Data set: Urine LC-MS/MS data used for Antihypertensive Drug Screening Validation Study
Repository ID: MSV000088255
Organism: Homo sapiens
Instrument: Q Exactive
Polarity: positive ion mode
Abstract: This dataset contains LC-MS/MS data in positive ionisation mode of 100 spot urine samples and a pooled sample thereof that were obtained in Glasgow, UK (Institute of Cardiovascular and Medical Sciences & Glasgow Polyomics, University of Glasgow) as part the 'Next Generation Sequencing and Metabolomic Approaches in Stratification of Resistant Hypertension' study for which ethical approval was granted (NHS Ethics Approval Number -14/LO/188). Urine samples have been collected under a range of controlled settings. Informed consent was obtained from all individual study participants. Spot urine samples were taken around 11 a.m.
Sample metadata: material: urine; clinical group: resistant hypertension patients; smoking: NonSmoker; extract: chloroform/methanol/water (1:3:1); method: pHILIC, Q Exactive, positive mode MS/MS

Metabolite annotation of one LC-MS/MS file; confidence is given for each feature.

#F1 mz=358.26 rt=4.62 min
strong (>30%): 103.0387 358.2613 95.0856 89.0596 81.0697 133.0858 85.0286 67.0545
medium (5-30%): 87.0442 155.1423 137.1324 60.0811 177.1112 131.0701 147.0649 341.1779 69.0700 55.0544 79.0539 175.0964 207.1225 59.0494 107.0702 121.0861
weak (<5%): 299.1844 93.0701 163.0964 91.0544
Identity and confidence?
Lipid: CAR 12:1;O (C19H35NO5, [M+H]+). Only the carbons, unsaturation and extra oxygens of the chain are known.
Assigned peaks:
- m/z 358.2613 C19H36NO5+ precursor
- m/z 207.1225 C9H19O5+
- m/z 175.0964 C8H15O4+
- m/z 163.0964 C7H15O4+
- m/z 155.1423 C10H19O+
- m/z 147.0649 C6H11O4+
- m/z 137.1324 C10H17+
- m/z 131.0701 C6H11O3+
- m/z 121.0861 C5H13O3+
- m/z 107.0702 C4H11O3+
- m/z 103.0387 C4H7O3+
- m/z 95.0856 C7H11+
- m/z 93.0701 C7H9+
- m/z 91.0544 C7H7+
- m/z 87.0442 C4H7O2+
- m/z 85.0286 C4H5O2+
- m/z 81.0697 C6H9+
- m/z 79.0539 C6H7+
- m/z 69.0700 C5H9+
- m/z 67.0545 C5H7+
- m/z 60.0811 C3H10N+
- m/z 59.0494 C3H7O+
- m/z 55.0544 C4H7+

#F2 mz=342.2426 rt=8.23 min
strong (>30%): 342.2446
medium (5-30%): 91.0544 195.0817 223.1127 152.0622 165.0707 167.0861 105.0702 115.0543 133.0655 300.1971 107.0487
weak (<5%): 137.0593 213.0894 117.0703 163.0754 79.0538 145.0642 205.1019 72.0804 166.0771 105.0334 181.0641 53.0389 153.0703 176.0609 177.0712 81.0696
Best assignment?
Neutral formula C22H31NO2 ([M+H]+); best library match Desfesoterodine, SMILES CC(C)N(CCC(c1ccccc1)c1cc(CO)ccc1O)C(C)C.
Assigned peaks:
- m/z 342.2446 C22H32NO2+ precursor
- m/z 181.0641 C13H9O+
- m/z 167.0861 C13H11+
- m/z 165.0707 C13H9+
- m/z 163.0754 C10H11O2+
- m/z 153.0703 C12H9+
- m/z 152.0622 C12H8+•
- m/z 145.0642 C10H9O+
- m/z 137.0593 C8H9O2+
- m/z 133.0655 C9H9O+
- m/z 117.0703 C9H9+
- m/z 115.0543 C9H7+
- m/z 107.0487 C7H7O+ hydroxybenzyl
- m/z 105.0702 C8H9+
- m/z 105.0334 C7H5O+
- m/z 91.0544 C7H7+ benzyl/tropylium
- m/z 81.0696 C6H9+
- m/z 79.0538 C6H7+ (*c1ccccc1)
- m/z 72.0804 C4H10N+

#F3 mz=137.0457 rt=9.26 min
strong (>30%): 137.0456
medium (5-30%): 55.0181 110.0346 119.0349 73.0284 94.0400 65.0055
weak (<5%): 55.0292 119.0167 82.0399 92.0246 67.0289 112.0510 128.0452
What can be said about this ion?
Ion C5H5N4O+; neutral C5H4N4O, RDBE 6; structure open.
Assigned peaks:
- m/z 137.0456 C5H5N4O+ precursor
- m/z 119.0349 C5H3N4+ (loss of H2O)
- m/z 110.0346 C4H4N3O+ (loss of HCN)
- m/z 94.0400 C4H4N3+ (loss of HNCO)
- m/z 92.0246 C4H2N3+ (loss of CH3NO)
- m/z 82.0399 C3H4N3+ (loss of C2HNO)
- m/z 67.0289 C3H3N2+ (loss of C2H2N2O)
- m/z 55.0292 C2H3N2+ (loss of C3H2N2O)
- m/z 55.0181 C3H3O+ (loss of C2H2N4)

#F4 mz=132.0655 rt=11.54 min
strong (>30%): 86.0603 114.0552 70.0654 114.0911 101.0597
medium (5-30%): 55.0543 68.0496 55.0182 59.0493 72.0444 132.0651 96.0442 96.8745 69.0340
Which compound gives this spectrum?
Formula C5H9NO3, ion [M+H]+. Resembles 5-aminolevulinic acid (NCC(=O)CCC(=O)O) but not peak for peak; possibly an isomer.
Assigned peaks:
- m/z 132.0651 C5H10NO3+ precursor
- m/z 114.0552 C5H8NO2+ (loss of H2O)
- m/z 96.0442 C5H6NO+ (loss of 2 H2O)
- m/z 86.0603 C4H8NO+ (loss of CH2O2)
- m/z 72.0444 C3H6NO+ (loss of C2H4O2)
- m/z 70.0654 C4H8N+ (loss of CH2O3)
- m/z 69.0340 C4H5O+ (loss of CH5NO2)
- m/z 68.0496 C4H6N+ (loss of CH2O2 + H2O)
- m/z 55.0182 C3H3O+ (loss of C2H7NO2)
